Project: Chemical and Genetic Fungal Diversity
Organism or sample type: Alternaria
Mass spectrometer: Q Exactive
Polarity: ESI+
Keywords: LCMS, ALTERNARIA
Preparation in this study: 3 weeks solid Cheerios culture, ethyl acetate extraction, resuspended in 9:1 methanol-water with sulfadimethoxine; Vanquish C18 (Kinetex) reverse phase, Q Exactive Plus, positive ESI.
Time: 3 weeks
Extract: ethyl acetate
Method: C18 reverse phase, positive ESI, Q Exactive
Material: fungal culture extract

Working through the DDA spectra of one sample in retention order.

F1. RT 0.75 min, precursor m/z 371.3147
33-100%: m/z 71.086 [C5H11+] 101.060 [C5H9O2+] 111.044 [C6H7O2+] 129.054 [C6H9O3+] 147.065 [C6H11O4+]
8-33%: m/z 55.054 [C4H7+] 57.070 [C4H9+ (*CCCC)] 83.049 [C5H7O+]
0-8%: m/z 148.068
-> Di(2-ethylhexyl) adipate, C22H42O4, [M+H]+, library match (level 2). SMILES CCCCC(CC)COC(=O)CCCCC(=O)OCC(CC)CCCC

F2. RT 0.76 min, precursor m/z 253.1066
33-100%: m/z 235.096 [C13H15O4+ (loss of H2O)]
8-33%: m/z 81.070 [C6H9+ (loss of C7H8O5)] 95.085 [C7H11+ (loss of C6H6O5)] 166.086 176.070 191.106 [C12H15O2+ (loss of CH2O3)] 193.049 [C10H9O4+ (loss of C3H8O)] 194.081 207.100 209.117 [C12H17O3+ (loss of CO2)] 212.128 236.100
0-8%: m/z 60.045 109.101 [C8H13+ (loss of C5H4O5)] 152.070 189.092 [C12H13O2+ (loss of CH2O2 + H2O)] 193.083 220.072
-> Likely formula C13H16O5 ([M+H]+, ion C13H17O5+).

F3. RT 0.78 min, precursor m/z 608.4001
33-100%: m/z 157.097 [C7H13N2O2+] 194.118 [C11H16NO2+]
8-33%: m/z 58.065 [C3H8N+] 100.112 [C6H14N+] 114.055 [C5H8NO2+] 453.308 [C23H41N4O5+ (loss of C8H13NO2)] 481.300 608.398 [C31H54N5O7+ precursor]
0-8%: m/z 70.065 [C4H8N+] 86.060 [C4H8NO+] 175.107 [C7H15N2O3+] 195.120 271.164 [C13H23N2O4+] 283.165 [C14H23N2O4+] 340.223 [C17H30N3O4+] 368.254 [C19H34N3O4+] 426.523 537.038
-> Likely formula C31H53N5O7 ([M+H]+, ion C31H54N5O7+). Class: Peptidomimetics.
Possible structures for C31H53N5O7 [M+H]+ (probability): CCC(C)C1NC(=O)C2CCCN2C(=O)C(C(C)CC)OC(=O)CCNC(=O)C(C)N(C)C(=O)C(C(C)CC)N(C)C1=O (7%); CCC(C)C1N=C(O)C2CCCN2C(=O)C(CC(C)C)OC(=O)CCN=C(O)C(C)N(C)C(=O)C(C(C)CC)N(C)C1=O (6%); not listed (87%)

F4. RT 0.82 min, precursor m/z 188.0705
33-100%: m/z 146.060 [C9H8NO+ (loss of C2H2O)] 188.070 [C11H10NO2+ precursor]
8-33%: m/z 57.070 58.065 81.070 97.101 113.964 118.065 [C8H8N+ (loss of C3H2O2)] 123.080 125.096 131.974 137.060 144.081 [C10H10N+ (loss of CO2)] 169.995
0-8%: m/z 147.063 165.982 169.097 170.060 [C11H8NO+ (loss of H2O)]
-> Composition C11H10NO2+; not identified further.

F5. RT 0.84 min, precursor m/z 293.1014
33-100%: m/z 257.081 [C15H13O4+ (loss of 2 H2O)]
8-33%: m/z 229.086 [C14H13O3+ (loss of CH2O2 + H2O)] 275.091 [C15H15O5+ (loss of H2O)]
0-8%: m/z 81.070 95.085 137.060 197.060 [C13H9O2+ (loss of C2H8O4)] 198.068 201.091 [C13H13O2+ (loss of C2H4O4)] 211.075 [C14H11O2+ (loss of CH6O4)] 213.091 [C14H13O2+ (loss of CH4O4)] 215.070 [C13H11O3+ (loss of C2H6O3)] 225.054 [C14H9O3+ (loss of CH8O3)] 231.101 [C14H15O3+ (loss of CH2O3)] 239.070 [C15H11O3+ (loss of 3 H2O)] 258.084 276.094 293.102 [C15H17O6+ precursor]
-> [M+H]+ of C15H16O6. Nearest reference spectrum Altenuene, COc1cc(O)c2c(c1)C1=CC(O)C(O)CC1(C)OC2=O; the fit is partial, so an isomer is as likely.

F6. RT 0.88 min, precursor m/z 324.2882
33-100%: m/z 62.060 [C2H8NO+] 123.044 [C7H7O2+]
8-33%: m/z 57.070 [C4H9+] 67.054 [C5H7+] 69.070 [C5H9+] 81.070 [C6H9+] 83.085 [C6H11+] 95.085 [C7H11+] 97.101 [C7H13+] 109.101 [C8H13+] 135.117 [C10H15+ (loss of C10H23NO2)] 136.062 165.065 165.091 [C10H13O2+ (loss of C10H25N)] 276.995 283.025 301.036 324.289 [C20H38NO2+ precursor]
-> Fragments are those of a N-acylethanolamine. Mass fits NAE 18:2, C20H37NO2, as [M+H]+.

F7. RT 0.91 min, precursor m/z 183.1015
33-100%: m/z 183.101 [C10H15O3+ precursor]
8-33%: m/z 111.044 [C6H7O2+ (loss of C4H8O)] 123.044 [C7H7O2+ (loss of C3H8O)] 165.091 [C10H13O2+ (loss of H2O)]
0-8%: m/z 55.054 [C4H7+ (loss of C6H8O3)] 67.054 [C5H7+ (loss of C5H8O3)] 83.049 [C5H7O+ (loss of C5H8O2)] 93.033 [C6H5O+ (loss of C4H10O2)] 93.070 [C7H9+ (loss of C3H6O3)] 95.049 [C6H7O+ (loss of C4H8O2)] 95.085 [C7H11+ (loss of C3H4O3)] 109.101 [C8H13+ (loss of C2H2O3)] 113.964 119.085 [C9H11+ (loss of CH2O2 + H2O)] 123.080 [C8H11O+ (loss of C2H4O2)] 125.060 [C7H9O2+ (loss of C3H6O)] 137.096 [C9H13O+ (loss of CH2O2)] 147.080 [C10H11O+ (loss of 2 H2O)]
-> Composition C10H15O3+; not identified further.

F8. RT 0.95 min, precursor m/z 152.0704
33-100%: m/z 110.060 [C6H8NO+ (loss of C2H2O)]
8-33%: m/z 152.070 [C8H10NO2+ precursor]
0-8%: m/z 67.054 79.054 [C6H7+ (loss of C2H3NO2)] 81.070 83.049 84.056 93.070 105.070 107.049 [C7H7O+ (loss of CH3NO)] 107.085 111.044 111.063 111.968 123.044 [C7H7O2+ (loss of CH3N)] 125.060 135.044 [C8H7O2+ (loss of NH3)] 135.091
-> Composition C8H10NO2+; not identified further.

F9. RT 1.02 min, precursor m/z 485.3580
33-100%: m/z 102.091 [C5H12NO+] 184.170 [C11H22NO+] 485.358 [C26H49N2O6+ precursor]
8-33%: m/z 302.196 [C15H28NO5+ (loss of C11H21NO)]
0-8%: m/z 70.938 75.938 84.081 [C5H10N+] 84.927 87.963 123.117 [C9H15+] 128.107 162.076 202.107 [C9H16NO4+] 353.323 370.097 385.268 [C20H37N2O5+ (loss of C6H12O)] 450.336
-> Likely formula C26H48N2O6 ([M+H]+, ion C26H49N2O6+). Class: Piperidines.
Possible structures for C26H48N2O6 [M+H]+ (probability): CC1(C)CC(OC(=O)CCC(=O)OC2CC(C)(C)N(CCO)C(C)(C)C2)CC(C)(C)N1CCO (49%); CCON1C(C)(C)CC(OC(=O)CCC(=O)OC2CC(C)(C)N(OCC)C(C)(C)C2)CC1(C)C (5%); not listed (46%)

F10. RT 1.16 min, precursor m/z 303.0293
33-100%: m/z 113.060 [C6H9O2+ (loss of C6H4Cl2N2O)] 273.019 [C11H11Cl2N2O2+ (loss of CH2O)] 285.019 [C12H11Cl2N2O2+ (loss of H2O)]
8-33%: m/z 58.065 [C3H8N+] 118.065 [C8H8N+ (loss of C4H5Cl2NO3)] 130.065 [C9H8N+ (loss of C3H5Cl2NO3)] 146.060 [C9H8NO+ (loss of C3H5Cl2NO2)] 158.060 [C10H8NO+ (loss of C2H5Cl2NO2)] 162.078 [C9H10N2O+•] 163.086 [C9H11N2O+ (loss of C3H2Cl2O2)] 173.071 [C10H9N2O+ (loss of C2H4Cl2O2)] 175.086 [C10H11N2O+ (loss of C2H2Cl2O2)] 176.070 [C10H10NO2+ (loss of C2H3Cl2NO)] 206.036 [C11H9ClNO+ (loss of CH4ClNO2)] 219.032 [C11H8ClN2O+ (loss of CH5ClO2)] 255.008 [C11H9Cl2N2O+ (loss of CH4O2)] 274.022
0-8%: m/z 143.073
-> Likely formula C12H12Cl2N2O3 ([M+H]+, ion C12H13Cl2N2O3+).

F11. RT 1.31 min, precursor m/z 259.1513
33-100%: m/z 165.088 [C6H9N6+ (loss of C3H10O3)] 195.099 [C7H11N6O+ (loss of C2H8O2)]
8-33%: m/z 151.073 227.125 [C8H15N6O2+ (loss of CH4O)]
0-8%: m/z 166.092 196.102 231.065
-> Likely formula C9H18N6O3 ([M+H]+, ion C9H19N6O3+). Class: Triazines.
Possible structures for C9H18N6O3 [M+H]+ (probability): COCNc1nc(NCOC)nc(NCOC)n1 (45%); COCNc1nc(N)nc(N(COC)COC)n1 (24%); not listed (31%)

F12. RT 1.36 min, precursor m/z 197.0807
33-100%: m/z 137.060 [C8H9O2+ (loss of C2H4O2)] 197.081 [C10H13O4+ precursor]
8-33%: m/z 81.070 [C6H9+ (loss of C4H4O4)] 109.065 [C7H9O+ (loss of C3H4O3)] 151.075 [C9H11O2+ (loss of CH2O2)]
0-8%: m/z 95.085 105.070 123.080 [C8H11O+ (loss of C2H2O3)] 125.023 125.060 133.065 [C9H9O+ (loss of CH2O2 + H2O)] 138.063 139.039 142.050 153.091 179.070 [C10H11O3+ (loss of H2O)] 180.102 181.086
-> Level 3: related to the [M+H]+ ion of Terrein, CCCC1CC(=O)C(=O)C1=O, with +C2H2O (+42.0106 Da). Likely C10H12O4, observed as [M+H]+. The formula is firmer than the structure.

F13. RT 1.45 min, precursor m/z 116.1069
33-100%: m/z 116.107 [C6H14NO+ precursor]
8-33%: m/z 57.070 [C4H9+ (loss of C2H5NO)] 59.049 [C3H7O+ (loss of C3H7N)] 69.070 [C5H9+ (loss of CH5NO)] 70.065 [C4H8N+ (loss of C2H6O)] 98.096 [C6H12N+ (loss of H2O)]
0-8%: m/z 55.055 [C4H7+ (loss of C2H7NO)] 56.965 57.034 [C3H5O+ (loss of C3H9N)] 58.065 [C3H8N+ (loss of C3H6O)] 69.034 70.073 71.049 [C4H7O+ (loss of C2H7N)] 72.081 [C4H10N+ (loss of C2H4O)] 88.076 [C4H10NO+ (loss of C2H4)] 98.060 99.044 100.112
-> Composition C6H14NO+; not identified further.

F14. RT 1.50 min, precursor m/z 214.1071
33-100%: m/z 172.097 [C8H14NO3+ (loss of C2H2O)]
8-33%: m/z 57.070 [C4H9+ (loss of C6H7NO4)] 86.096 [C5H12N+ (loss of C5H4O4)] 151.073 214.107 [C10H16NO4+ precursor]
0-8%: m/z 69.070 81.070 85.065 [C5H9O+ (loss of C5H7NO3)] 95.085 125.060 129.091 131.930 139.073 149.940 153.054 154.086 173.100 196.096
-> Composition C10H16NO4+; not identified further.

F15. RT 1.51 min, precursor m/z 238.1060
33-100%: m/z 197.081 [C10H13O4+ (loss of C2H3N)] 198.112
8-33%: m/z 81.070 [C6H9+ (loss of C6H7NO4)] 109.065 [C7H9O+ (loss of C5H7NO3)] 137.060 [C8H9O2+ (loss of C4H7NO2)]
0-8%: m/z 95.085 [C7H11+ (loss of C5H5NO4)] 105.070 [C8H9+ (loss of C4H7NO4)] 133.065 [C9H9O+ (loss of C3H7NO3)] 139.039 [C7H7O3+ (loss of C5H9NO)] 151.075 [C9H11O2+ (loss of C3H5NO2)] 153.091 [C9H13O2+ (loss of C3H3NO2)] 175.111 179.070 [C10H11O3+ (loss of C2H5NO)] 181.086 [C10H13O3+ (loss of C2H3NO)] 198.086 219.065 221.080 [C12H13O4+ (loss of NH3)] 238.106 [C12H16NO4+ precursor]
-> Composition C12H16NO4+; not identified further.

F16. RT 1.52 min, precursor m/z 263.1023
33-100%: m/z 81.070 [C6H9+ (loss of C7H6N2O4)] 91.054 [C7H7+ (loss of C6H8N2O4)] 95.085 [C7H11+ (loss of C6H4N2O4)] 175.087 [C10H11N2O+ (loss of C3H4O3)] 203.082 [C11H11N2O2+ (loss of C2H4O2)] 245.092 [C13H13N2O3+ (loss of H2O)] 245.226
8-33%: m/z 67.054 [C5H7+ (loss of C8H8N2O4)] 109.101 121.101 123.117 130.065 [C9H8N+ (loss of C4H7NO4)] 133.101 [C10H13+ (loss of C3H2N2O4)] 147.117 [C11H15+ (loss of C2N2O4)] 157.076 [C10H9N2+ (loss of C3H6O4)] 161.132 176.070 [C10H10NO2+ (loss of C3H5NO2)] 204.065 [C11H10NO3+ (loss of C2H5NO)]
-> Likely formula C13H14N2O4 ([M+H]+, ion C13H15N2O4+). Class: Carboxylic acids and derivatives.
Possible structures for C13H14N2O4 [M+H]+ (probability): O=C(O)CC1NC(=O)C(Cc2ccccc2)NC1=O (46%); not listed (54%)

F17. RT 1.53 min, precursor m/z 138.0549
33-100%: m/z 120.044 [C7H6NO+ (loss of H2O)]
8-33%: m/z 121.028 [C7H5O2+ (loss of NH3)] 138.055 [C7H8NO2+ precursor]
0-8%: m/z 56.965 81.070 91.054 92.049 93.070 95.049 97.065 109.028 109.065 110.060 114.971 115.970 119.049 121.047 127.039
-> Composition C7H8NO2+; not identified further.

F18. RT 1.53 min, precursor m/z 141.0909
33-100%: m/z 81.070 [C6H9+ (loss of C2H4O2)] 95.085 [C7H11+ (loss of CH2O2)] 99.080 [C6H11O+ (loss of C2H2O)]
8-33%: m/z 67.054 [C5H7+ (loss of C3H6O2)] 72.937 79.054 [C6H7+ (loss of C2H6O2)] 81.033 [C5H5O+ (loss of C3H8O)] 95.049 [C6H7O+ (loss of C2H6O)] 97.065 [C6H9O+ (loss of C2H4O)] 109.065 [C7H9O+ (loss of CH4O)] 113.964 116.966 117.966 118.963 123.044 123.080 [C8H11O+ (loss of H2O)] 131.974 141.091 [C8H13O2+ precursor]
-> Composition C8H13O2+; not identified further.

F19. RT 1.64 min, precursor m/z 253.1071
33-100%: m/z 193.049 [C10H9O4+ (loss of C3H8O)] 217.049 235.096 [C13H15O4+ (loss of H2O)]
8-33%: m/z 95.085 [C7H11+ (loss of C6H6O5)] 189.054 [C11H9O3+ (loss of C2H8O2)] 191.107 [C12H15O2+ (loss of CH2O3)] 207.101 [C12H15O3+ (loss of CH2O2)] 209.117 [C12H17O3+ (loss of CO2)] 212.128 235.061
0-8%: m/z 81.070 [C6H9+ (loss of C7H8O5)] 109.101 [C8H13+ (loss of C5H4O5)] 123.044 [C7H7O2+ (loss of C6H10O3)] 189.091 [C12H13O2+ (loss of CH2O2 + H2O)] 192.138 193.086 [C11H13O3+ (loss of C2H4O2)] 220.074 236.099
-> Likely formula C13H16O5 ([M+H]+, ion C13H17O5+).

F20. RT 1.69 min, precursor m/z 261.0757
33-100%: m/z 261.076 [C14H13O5+ precursor]
8-33%: m/z 177.091 [C11H13O2+ (loss of C3O3)] 205.086 [C12H13O3+ (loss of C2O2)] 217.086 [C13H13O3+ (loss of CO2)] 219.064 [C12H11O4+ (loss of C2H2O)]
0-8%: m/z 90.976 105.070 [C8H9+ (loss of C6H4O5)] 151.073 161.132 165.089 166.093 187.075 [C12H11O2+ (loss of C2H2O3)] 191.069 [C11H11O3+ (loss of C3H2O2)] 196.102 215.070 [C13H11O3+ (loss of CH2O2)] 216.018 233.081 [C13H13O4+ (loss of CO)] 243.065 [C14H11O4+ (loss of H2O)]
-> Likely formula C14H12O5 ([M+H]+, ion C14H13O5+).
Possible structures for C14H12O5 [M+H]+ (probability): COc1cc(O)c2c(=O)oc3c(c2c1)C(=O)CC3C (6%); 1-deoxyrubralactone, COc1cc(O)c2c(=O)oc3c(c2c1)C(C)CC3=O (6%); 6-hydroxy-2,3,8-trimethyl-4-oxochromene-5,7-dicarbaldehyde, Cc1oc2c(C)c(C=O)c(O)c(C=O)c2c(=O)c1C (4%); not listed (84%)

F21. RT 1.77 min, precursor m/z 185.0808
33-100%: m/z 185.081 [C9H13O4+ precursor]
8-33%: m/z 57.070 [C4H9+ (loss of C5H4O4)] 81.070 [C6H9+ (loss of C3H4O4)] 84.960 85.028 [C4H5O2+ (loss of C5H8O2)] 93.070 [C7H9+ (loss of C2H4O4)] 102.055 102.091 111.044 [C6H7O2+ (loss of C3H6O2)] 112.047 121.101 123.044 [C7H7O2+ (loss of C2H6O2)] 124.047 125.060 [C7H9O2+ (loss of C2H4O2)] 139.075 [C8H11O2+ (loss of CH2O2)] 166.095 167.070 [C9H11O3+ (loss of H2O)]
0-8%: m/z 167.108
-> Composition C9H13O4+; not identified further.
Possible structures (probability): Asperochrin D, CC(O)C(O)C=C1C(=O)OC(C)C1O as [M+H-H2O]+ (4%); 9,10-dimethyl-2,4,7-trioxatricyclo[4.3.1.03,8]decan-5-one, CC1C2OC3C(OC2=O)OC1C3C as [M+H]+ (3%); Aspiketolactonol, CC(=O)CC1=CC(C(C)O)OC1=O as [M+H]+ (3%); not listed (90%)

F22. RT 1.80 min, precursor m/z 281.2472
33-100%: m/z 55.054 [C4H7+] 57.070 [C4H9+] 69.070 [C5H9+] 81.070 [C6H9+] 83.085 [C6H11+ (loss of C12H22O2)] 95.085 [C7H11+ (loss of C11H22O2)] 97.101 [C7H13+ (loss of C11H20O2)] 109.101 [C8H13+ (loss of C10H20O2)] 111.117 [C8H15+ (loss of C10H18O2)] 133.101 [C10H13+ (loss of C8H20O2)] 245.226 [C18H29+ (loss of 2 H2O)]
8-33%: m/z 67.054 [C5H7+] 121.101 123.117 [C9H15+ (loss of C9H18O2)] 147.117 [C11H15+ (loss of C7H18O2)] 161.132 258.091 263.237 [C18H31O+ (loss of H2O)]
-> Composition C18H33O2+; not identified further. Class: Fatty Acyls.

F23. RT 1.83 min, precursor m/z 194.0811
33-100%: m/z 81.070 [C6H9+ (loss of C4H3NO3)] 109.065 [C7H9O+ (loss of C3H3NO2)] 137.060 [C8H9O2+ (loss of C2H3NO)]
8-33%: m/z 133.065 [C9H9O+ (loss of CH3NO2)] 151.075 [C9H11O2+ (loss of HNCO)]
0-8%: m/z 79.054 95.085 [C7H11+ (loss of C3HNO3)] 105.070 [C8H9+ (loss of C2H3NO3)] 119.049 123.044 123.080 [C8H11O+ (loss of C2HNO2)] 161.060 178.086 179.070
-> Composition C10H12NO3+; not identified further.

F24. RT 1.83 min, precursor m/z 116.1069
33-100%: m/z 116.107 [C6H14NO+ precursor]
8-33%: m/z 57.070 [C4H9+ (loss of C2H5NO)] 69.070 [C5H9+ (loss of CH5NO)] 70.065 [C4H8N+ (loss of C2H6O)] 98.096 [C6H12N+ (loss of H2O)]
0-8%: m/z 55.054 [C4H7+ (loss of C2H7NO)] 56.965 57.034 [C3H5O+ (loss of C3H9N)] 69.034 70.073 71.049 [C4H7O+ (loss of C2H7N)] 72.081 [C4H10N+ (loss of C2H4O)] 73.065 [C4H9O+ (loss of C2H5N)] 74.060 [C3H8NO+ (loss of C3H6)] 88.076 [C4H10NO+ (loss of C2H4)] 98.060 99.044 100.112
-> Composition C6H14NO+; not identified further.

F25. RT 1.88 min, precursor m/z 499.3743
33-100%: m/z 116.107 [C6H14NO+] 499.374 [C27H51N2O6+ precursor]
8-33%: m/z 184.170 [C11H22NO+]
0-8%: m/z 53.958 81.070 84.081 [C5H10N+] 102.091 [C5H12NO+] 117.110 123.117 [C9H15+] 126.853 142.123 [C8H16NO+] 198.185 202.108 246.184 302.194 303.008 328.400 399.284 [C21H39N2O5+ (loss of C6H12O)]
-> Likely formula C27H50N2O6 ([M+H]+, ion C27H51N2O6+).

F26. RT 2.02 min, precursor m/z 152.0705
33-100%: m/z 110.060 [C6H8NO+ (loss of C2H2O)]
8-33%: m/z 79.054 [C6H7+ (loss of C2H3NO2)] 111.044 [C6H7O2+ (loss of C2H3N)] 125.060 [C7H9O2+ (loss of HCN)] 152.070 [C8H10NO2+ precursor]
0-8%: m/z 67.054 81.070 83.049 93.070 95.049 97.065 [C6H9O+ (loss of C2HNO)] 105.070 107.049 [C7H7O+ (loss of CH3NO)] 107.085 111.063 111.968 123.080 135.044 [C8H7O2+ (loss of NH3)]
-> Composition C8H10NO2+; not identified further.

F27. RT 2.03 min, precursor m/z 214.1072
33-100%: m/z 172.097 [C8H14NO3+ (loss of C2H2O)]
8-33%: m/z 57.070 [C4H9+ (loss of C6H7NO4)] 86.096 [C5H12N+ (loss of C5H4O4)] 214.107 [C10H16NO4+ precursor]
0-8%: m/z 81.070 85.065 [C5H9O+ (loss of C5H7NO3)] 95.085 102.018 125.060 131.930 139.073 149.940 151.073 153.054 154.086 173.100 196.096 197.081
-> Composition C10H16NO4+; not identified further.

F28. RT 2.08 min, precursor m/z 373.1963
33-100%: m/z 225.159 [C12H21N2O2+ (loss of C5H8O5)] 246.133 [C11H20NO5+ (loss of C6H9NO2)] 327.191 [C16H27N2O5+ (loss of CH2O2)] 345.201 [C16H29N2O6+ (loss of CO)] 373.196 [C17H29N2O7+ precursor]
8-33%: m/z 84.081 [C5H10N+] 101.060 [C5H9O2+] 111.044 [C6H7O2+] 129.055 [C6H9O3+] 147.065 [C6H11O4+] 148.068 179.154 [C11H19N2+ (loss of C6H10O7)] 210.113 [C11H16NO3+ (loss of C6H13NO4)] 228.123 [C11H18NO4+ (loss of C6H11NO3)] 253.155 [C13H21N2O3+ (loss of C4H8O4)] 265.154 [C14H21N2O3+ (loss of C3H8O4)] 355.186 [C17H27N2O6+ (loss of H2O)]
0-8%: m/z 130.058
-> Composition C17H29N2O7+; not identified further.

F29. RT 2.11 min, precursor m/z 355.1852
33-100%: m/z 265.154 [C14H21N2O3+ (loss of C3H6O3)] 327.191 [C16H27N2O5+ (loss of CO)] 355.186 [C17H27N2O6+ precursor]
8-33%: m/z 81.070 [C6H9+] 84.081 [C5H10N+] 95.085 [C7H11+] 126.091 [C7H12NO+] 328.195
0-8%: m/z 67.054 83.085 109.101 121.101 179.154 [C11H19N2+ (loss of C6H8O6)] 210.113 237.160 [C13H21N2O2+ (loss of C4H6O4)] 245.225 263.238 267.171
-> Composition C17H27N2O6+; not identified further.
